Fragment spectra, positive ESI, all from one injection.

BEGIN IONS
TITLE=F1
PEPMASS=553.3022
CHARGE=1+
553.3022 100 C30H41N4O6+ precursor
537.2797 3
536.2752 10 C30H38N3O6+ (loss of NH3)
469.2182 7
468.2132 30 C25H30N3O6+ (loss of C5H11N)
440.2162 6
424.2201 2
383.1962 7 C22H27N2O4+
372.2303 2 C21H30N3O3+
295.1679 5 C15H23N2O4+
275.1403 2 C15H19N2O3+
270.1127 2 C16H16NO3+
259.1443 9 C15H19N2O2+
242.1193 2 C15H16NO2+
233.1642 4
232.1567 6 C14H20N2O+•
231.1488 3 C14H19N2O+
188.1439 13 C13H18N+
182.0821 3 C9H12NO3+
164.0712 3 C9H10NO2+
146.0604 6 C9H8NO+
86.0970 9 C5H12N+
END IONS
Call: C30H41N4O6+; most likely C30H40N4O6 as [M+H]+. No structure assigned. (p = 0.92). Retention 163 s.

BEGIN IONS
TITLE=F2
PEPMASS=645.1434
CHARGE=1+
645.1428 100 C28H30NaO16+ precursor
587.0877 1
585.1167 5
577.0895 2
489.2227 1
433.0448 2
409.0397 3
391.0374 4 C10H15O16+
339.0452 6
338.0408 4 C16H11NaO7+•
330.1000 2
329.0840 26 C12H18NaO9+
325.1123 2
318.0693 5
317.0692 10
284.0924 1
267.0816 2 C20H11O+
207.0644 3 C9H12NaO4+
187.0617 2 C8H11O5+
185.0393 2
133.0308 2
127.0392 2 C6H7O3+
END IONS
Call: Ion formula C28H30NaO16+; adduct and structure open. Likely class: Flavonoids. (p = 0.97). Retention 179 s.

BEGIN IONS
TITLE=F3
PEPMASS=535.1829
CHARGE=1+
386.1335 33
385.1281 88 C21H21O7+
368.1212 32
367.1187 91 C21H19O6+
356.1211 15
355.1182 98 C20H19O6+
337.1074 100 C20H17O5+
336.0919 14
335.0914 57
325.1075 37 C19H17O5+
305.0801 33
303.0633 19
290.0569 17 C18H10O4+•
287.0558 17 C15H11O6+
277.0859 17 C18H13O3+
231.0653 14 C13H11O4+
213.0565 37 C13H9O3+
211.0989 33
201.0560 85 C12H9O3+
177.0546 37 C10H9O3+
167.0709 82 C9H11O3+
137.0600 34 C8H9O2+
END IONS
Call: C26H31O12+; most likely C26H30O12 as [M+H]+. No structure assigned. (p = 0.92). Retention 170 s.
Ranked candidates for C26H30O12 [M+H]+: 0.20 Aegineoside, COc1cc(C2Oc3c(OC)cc(C=CC(=O)O)cc3C2CO)ccc1OC1OC(CO)C(O)C(O)C1O; 0.80 not listed

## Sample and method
Source: Citrus sinensis
Acquired on: maXis 4G
Study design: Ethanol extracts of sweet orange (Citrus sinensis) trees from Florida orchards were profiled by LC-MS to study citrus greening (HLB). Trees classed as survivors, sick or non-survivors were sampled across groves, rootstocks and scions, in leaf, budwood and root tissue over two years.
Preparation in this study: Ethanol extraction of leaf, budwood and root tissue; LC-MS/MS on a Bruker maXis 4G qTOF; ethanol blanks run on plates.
Disease rating: 4
Genotype: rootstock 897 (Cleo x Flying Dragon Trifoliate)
Strain: Ruby Red scion
Material: Budwood
Health: Sick
Extract: ethanol
Setting: orchard grove
Title: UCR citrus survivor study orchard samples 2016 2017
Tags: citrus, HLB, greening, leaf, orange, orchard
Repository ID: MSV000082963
